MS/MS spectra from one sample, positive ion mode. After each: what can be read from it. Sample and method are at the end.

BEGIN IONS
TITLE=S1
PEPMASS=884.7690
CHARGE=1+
563.504 10 C36H67O4+
575.504 4 C37H67O4+
585.486 5 C38H65O4+
587.504 9 C38H67O4+
589.516 14 C38H69O4+
597.489 6 C39H65O4+
599.502 5 C39H67O4+
601.518 2 C39H69O4+
611.504 2 C40H67O4+
625.524 3
866.833 11
867.748 11 C56H99O6+ (NH3 lost)
877.728 2
884.771 100 C56H102NO6+ (precursor)
END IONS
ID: Lipid: TG 53:5 (C56H98O6, [M+NH4]+). Sum composition; the individual chains are not resolved. Retention 608 s.

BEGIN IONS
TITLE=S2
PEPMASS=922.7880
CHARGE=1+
313.258 2
339.290 3 C21H39O3+
575.503 23 C37H67O4+
577.518 9 C37H69O4+
599.500 3
601.518 25 C39H69O4+
603.534 17 C39H71O4+
621.486 3 C41H65O4+
623.502 14 C41H67O4+
625.518 11 C41H69O4+
627.531 2
649.518 8 C43H69O4+
905.759 15 C59H101O6+ (NH3 lost)
922.783 100 C59H104NO6+ (precursor)
END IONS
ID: Lipid: TG 56:7 (C59H100O6, [M+NH4]+). Only the total of carbons and double bonds is known. Retention 611 s.

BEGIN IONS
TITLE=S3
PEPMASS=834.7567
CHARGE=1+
535.472 20 C34H63O4+
537.487 53 C34H65O4+
547.472 7 C35H63O4+
549.487 12 C35H65O4+
561.487 55 C36H65O4+
563.504 16 C36H67O4+
575.502 50 C37H67O4+
577.518 13 C37H69O4+
589.517 9 C38H69O4+
817.729 3 C52H97O6+ (NH3 lost)
834.753 100 C52H100NO6+ (precursor)
END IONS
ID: Level 3: TG 49:2 | C52H96O6 | [M+NH4]+. Retention 613 s.

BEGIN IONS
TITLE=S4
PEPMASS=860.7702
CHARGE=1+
339.290 2 C21H39O3+
561.488 36 C36H65O4+
563.503 43 C36H67O4+
565.521 4 C36H69O4+
573.488 7 C37H65O4+
575.503 22 C37H67O4+
577.520 4 C37H69O4+
587.503 26 C38H67O4+
589.519 7 C38H69O4+
601.519 29 C39H69O4+
603.534 15 C39H71O4+
843.741 9 C54H99O6+ (NH3 lost)
860.767 100 C54H102NO6+ (precursor)
END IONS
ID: Level 3: TG 51:3 | C54H98O6 | [M+NH4]+. Only the total of carbons and double bonds is known. Retention 615 s.

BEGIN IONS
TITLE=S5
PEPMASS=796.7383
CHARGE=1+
495.440 17 C31H59O4+
523.469 91
551.503 38 C35H67O4+
579.531 15
796.740 100 C49H98NO6+ (precursor)
END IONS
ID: triacylglycerol; TG 46:0; C49H94O6; [M+NH4]+. Only the total of carbons and double bonds is known. Retention 618 s.

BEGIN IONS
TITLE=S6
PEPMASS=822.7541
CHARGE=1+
521.456 8 C33H61O4+
523.472 69 C33H63O4+
549.487 100 C35H65O4+
551.504 36 C35H67O4+
577.519 57 C37H69O4+
605.550 5 C39H73O4+
822.753 78 C51H100NO6+ (precursor)
END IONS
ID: Level 3: TG 48:1 | C51H96O6 | [M+NH4]+. Only the total of carbons and double bonds is known. Retention 618 s.

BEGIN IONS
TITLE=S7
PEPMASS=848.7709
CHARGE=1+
239.236 5 C16H31O+
263.237 5 C18H31O+
313.274 5 C19H37O3+
547.472 5 C35H63O4+
549.484 81
551.501 70 C35H67O4+
575.501 100 C37H67O4+
577.515 62
603.532 43 C39H71O4+
831.744 13 C53H99O6+ (NH3 lost)
846.060 4
848.767 58 C53H102NO6+ (precursor)
END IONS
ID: Lipid: TG 50:2 (C53H98O6, [M+NH4]+). Retention 618 s.

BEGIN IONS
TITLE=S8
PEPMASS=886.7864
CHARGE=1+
264.269 2 C18H34N+
563.500 2
575.503 2 C37H67O4+
587.503 15 C38H67O4+
589.518 28 C38H69O4+
591.532 11 C38H71O4+
599.502 16 C39H67O4+
601.513 9
603.528 2
613.522 4 C40H69O4+
851.748 2 C56H99O5+ (H2O + NH3 lost)
868.848 10
869.756 12 C56H101O6+ (NH3 lost)
886.786 100 C56H104NO6+ (precursor)
END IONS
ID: [M+NH4]+ of TG 53:4, C56H100O6 (rule-based lipid annotation). Retention 619 s.

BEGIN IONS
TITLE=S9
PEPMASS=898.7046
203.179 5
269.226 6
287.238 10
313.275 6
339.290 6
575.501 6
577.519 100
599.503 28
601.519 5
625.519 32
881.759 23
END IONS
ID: Unassigned. Retention 619 s.

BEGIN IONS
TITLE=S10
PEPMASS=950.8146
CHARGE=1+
313.254 2 C22H33O+
339.291 2 C21H39O3+
575.502 3 C37H67O4+
601.518 8 C39H69O4+
603.533 11 C39H71O4+
627.536 1 C41H71O4+
629.548 2 C41H73O4+
649.514 1
651.535 23 C43H71O4+
653.552 9 C43H73O4+
677.545 4
915.777 1 C61H103O5+ (H2O + NH3 lost)
933.791 15 C61H105O6+ (NH3 lost)
950.816 100 C61H108NO6+ (precursor)
END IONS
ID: Level 3: TG 58:7 | C61H104O6 | [M+NH4]+. Retention 620 s.

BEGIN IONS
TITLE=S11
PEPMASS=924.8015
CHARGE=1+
203.180 3 C15H23+
269.227 4 C20H29+
287.237 6 C20H31O+
339.291 4 C21H39O3+
341.306 3 C21H41O3+
577.519 8 C37H69O4+
603.534 57 C39H71O4+
605.549 2 C39H73O4+
623.502 13 C41H67O4+
625.518 17 C41H69O4+
627.534 12 C41H71O4+
651.534 5 C43H71O4+
907.773 17 C59H103O6+ (NH3 lost)
924.798 100 C59H106NO6+ (precursor)
END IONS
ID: Level 3: TG 56:6 | C59H102O6 | [M+NH4]+. Retention 621 s.

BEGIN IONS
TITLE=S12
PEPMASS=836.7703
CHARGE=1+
535.474 3 C34H63O4+
537.487 43 C34H65O4+
549.487 10 C35H65O4+
551.504 18 C35H67O4+
563.503 63 C36H67O4+
565.518 7 C36H69O4+
577.519 34 C37H69O4+
591.532 7 C38H71O4+
836.768 100 C52H102NO6+ (precursor)
END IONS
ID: [M+NH4]+ of TG 49:1, C52H98O6 (rule-based lipid annotation). Only the total of carbons and double bonds is known. Retention 626 s.

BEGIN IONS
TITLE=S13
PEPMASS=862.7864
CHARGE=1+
549.487 2 C35H65O4+
551.501 2 C35H67O4+
561.487 4 C36H65O4+
563.503 26 C36H67O4+
565.520 16 C36H69O4+
575.503 14 C37H67O4+
577.517 17 C37H69O4+
589.520 27 C38H69O4+
591.534 5 C38H71O4+
603.534 7 C39H71O4+
605.551 6 C39H73O4+
845.762 1 C54H101O6+ (NH3 lost)
862.786 100 C54H104NO6+ (precursor)
END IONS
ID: Lipid: TG 51:2 (C54H100O6, [M+NH4]+). Retention 629 s.

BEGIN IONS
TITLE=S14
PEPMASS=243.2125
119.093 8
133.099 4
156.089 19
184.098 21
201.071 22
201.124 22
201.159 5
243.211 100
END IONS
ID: Unassigned. Retention 630 s.

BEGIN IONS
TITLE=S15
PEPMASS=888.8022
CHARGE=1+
264.269 4 C18H34N+
565.519 2 C36H69O4+
575.503 7 C37H67O4+
577.517 4 C37H69O4+
587.496 3
589.518 22 C38H69O4+
591.531 22
601.518 14 C39H69O4+
603.535 7 C39H71O4+
614.624 5 C42H80NO+
615.533 9 C40H71O4+
870.858 24
871.766 4
888.799 100 C56H106NO6+ (precursor)
END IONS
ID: Lipid: TG 53:3 (C56H102O6, [M+NH4]+). Only the total of carbons and double bonds is known. Retention 631 s.

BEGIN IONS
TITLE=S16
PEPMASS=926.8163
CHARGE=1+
203.179 3 C15H23+
269.226 4 C20H29+
287.236 6 C20H31O+
339.289 3 C21H39O3+
341.305 4 C21H41O3+
603.535 6 C39H71O4+
605.549 52 C39H73O4+
625.518 19 C41H69O4+
627.534 19 C41H71O4+
653.547 2 C43H73O4+
909.791 13 C59H105O6+ (NH3 lost)
926.814 100 C59H108NO6+ (precursor)
END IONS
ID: [M+NH4]+ of TG 56:5, C59H104O6 (rule-based lipid annotation). Sum composition; the individual chains are not resolved. Retention 632 s.

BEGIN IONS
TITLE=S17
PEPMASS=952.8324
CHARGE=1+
313.252 2 C22H33O+
339.289 1 C21H39O3+
341.287 1
577.519 6 C37H69O4+
603.533 7 C39H71O4+
605.551 9 C39H73O4+
625.521 2 C41H69O4+
631.566 6 C41H75O4+
651.533 11 C43H71O4+
653.550 15 C43H73O4+
655.565 3 C43H75O4+
679.566 5 C45H75O4+
935.807 15 C61H107O6+ (NH3 lost)
952.833 100 C61H110NO6+ (precursor)
END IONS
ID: Level 3: TG 58:6 | C61H106O6 | [M+NH4]+. Sum composition; the individual chains are not resolved. Retention 632 s.

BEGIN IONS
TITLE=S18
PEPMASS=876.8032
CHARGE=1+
265.253 5 C18H33O+
575.502 43 C37H67O4+
577.517 100 C37H69O4+
579.531 39
603.533 87 C39H71O4+
605.546 9
859.775 11 C55H103O6+ (NH3 lost)
876.799 68 C55H106NO6+ (precursor)
END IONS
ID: Lipid: TG 52:2 (C55H102O6, [M+NH4]+). Sum composition; the individual chains are not resolved. Retention 634 s.

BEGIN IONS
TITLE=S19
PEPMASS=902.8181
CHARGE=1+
577.519 7 C37H69O4+
601.518 54 C39H69O4+
603.533 81 C39H71O4+
605.549 48 C39H73O4+
629.549 9 C41H73O4+
885.791 12 C57H105O6+ (NH3 lost)
902.814 100 C57H108NO6+ (precursor)
END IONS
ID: triacylglycerol; TG 54:3; C57H104O6; [M+NH4]+. Retention 638 s.

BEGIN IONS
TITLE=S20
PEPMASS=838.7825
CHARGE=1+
537.487 14 C34H65O4+
551.500 21
565.518 50 C36H69O4+
579.533 12 C37H71O4+
593.552 2 C38H73O4+
621.591 2
761.514 3
838.783 100 C52H104NO6+ (precursor)
END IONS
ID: [M+NH4]+ of TG 49:0, C52H100O6 (rule-based lipid annotation). Only the total of carbons and double bonds is known. Retention 639 s.

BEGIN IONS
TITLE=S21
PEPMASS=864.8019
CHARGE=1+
551.502 6 C35H67O4+
563.503 17 C36H67O4+
565.519 49 C36H69O4+
577.519 42 C37H69O4+
579.534 7 C37H71O4+
591.535 53 C38H71O4+
605.550 10 C39H73O4+
864.801 100 C54H106NO6+ (precursor)
END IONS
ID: [M+NH4]+ of TG 51:1, C54H102O6 (rule-based lipid annotation). Retention 640 s.

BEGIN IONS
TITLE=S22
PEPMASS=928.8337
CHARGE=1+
289.253 3 C20H33O+
577.521 6 C37H69O4+
579.536 3 C37H71O4+
599.501 5 C39H67O4+
601.517 6 C39H69O4+
603.535 9 C39H71O4+
605.550 21 C39H73O4+
627.534 24 C41H71O4+
629.551 30 C41H73O4+
631.567 13 C41H75O4+
655.565 9 C43H75O4+
893.796 3 C59H105O5+ (H2O + NH3 lost)
911.807 16 C59H107O6+ (NH3 lost)
928.831 100 C59H110NO6+ (precursor)
END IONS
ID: Level 3: TG 56:4 | C59H106O6 | [M+NH4]+. Sum composition; the individual chains are not resolved. Retention 640 s.

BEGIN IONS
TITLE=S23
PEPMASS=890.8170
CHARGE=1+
575.503 2 C37H67O4+
577.518 17 C37H69O4+
589.518 15 C38H69O4+
591.534 58 C38H71O4+
593.549 11 C38H73O4+
603.534 33 C39H71O4+
605.550 6 C39H73O4+
617.550 19 C40H73O4+
873.787 2 C56H105O6+ (NH3 lost)
890.816 100 C56H108NO6+ (precursor)
END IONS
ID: triacylglycerol; TG 53:2; C56H104O6; [M+NH4]+. Only the total of carbons and double bonds is known. Retention 642 s.

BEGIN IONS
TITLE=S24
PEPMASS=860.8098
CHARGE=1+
561.524 55 C37H69O3+
563.538 100 C37H71O3+
575.499 13
587.538 75 C39H71O3+
589.551 9
601.518 18
843.777 27
END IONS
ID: C55H102O5, seen as [M+NH4]+: TG O-52:3. Only the total of carbons and double bonds is known. Belongs to ether triacylglycerol. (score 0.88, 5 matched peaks). Retention 644 s.

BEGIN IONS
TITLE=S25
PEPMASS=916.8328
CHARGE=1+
264.267 2
575.501 3 C37H67O4+
601.517 5 C39H69O4+
603.531 22
605.543 2
614.619 2
615.532 7 C40H71O4+
617.549 33 C40H73O4+
619.564 11 C40H75O4+
629.548 2 C41H73O4+
643.564 3 C42H75O4+
898.891 10
899.806 3 C58H107O6+ (NH3 lost)
916.829 100 C58H110NO6+ (precursor)
END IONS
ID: triacylglycerol; TG 55:3; C58H106O6; [M+NH4]+. Retention 644 s.

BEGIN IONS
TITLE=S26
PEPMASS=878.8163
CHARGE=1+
577.517 95 C37H69O4+
579.532 90 C37H71O4+
605.548 100 C39H73O4+
861.788 5 C55H105O6+ (NH3 lost)
878.814 98 C55H108NO6+ (precursor)
END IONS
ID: triacylglycerol; TG 52:1; C55H104O6; [M+NH4]+. Retention 647 s.

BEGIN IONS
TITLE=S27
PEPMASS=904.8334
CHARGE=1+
575.501 4 C37H67O4+
577.517 3 C37H69O4+
603.533 54 C39H71O4+
605.548 60 C39H73O4+
607.564 16 C39H75O4+
631.564 7 C41H75O4+
904.829 100 C57H110NO6+ (precursor)
END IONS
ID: Lipid: TG 54:2 (C57H106O6, [M+NH4]+). Retention 649 s.

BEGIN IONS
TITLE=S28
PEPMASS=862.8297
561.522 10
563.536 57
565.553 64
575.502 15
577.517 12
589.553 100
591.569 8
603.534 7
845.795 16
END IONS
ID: No annotation. Retention 658 s.

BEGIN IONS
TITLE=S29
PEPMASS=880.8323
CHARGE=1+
551.503 5 C35H67O4+
579.534 64 C37H71O4+
607.565 41 C39H75O4+
880.829 100 C55H110NO6+ (precursor)
END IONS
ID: [M+NH4]+ of TG 52:0, C55H106O6 (rule-based lipid annotation). Only the total of carbons and double bonds is known. Retention 660 s.

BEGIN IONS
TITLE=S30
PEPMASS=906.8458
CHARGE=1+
577.517 9 C37H69O4+
605.549 57 C39H73O4+
607.563 39 C39H75O4+
633.579 12 C41H77O4+
906.847 100 C57H112NO6+ (precursor)
END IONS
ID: Level 3: TG 54:1 | C57H108O6 | [M+NH4]+. Retention 661 s.

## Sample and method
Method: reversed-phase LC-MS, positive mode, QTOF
Run type: pooled QC
Data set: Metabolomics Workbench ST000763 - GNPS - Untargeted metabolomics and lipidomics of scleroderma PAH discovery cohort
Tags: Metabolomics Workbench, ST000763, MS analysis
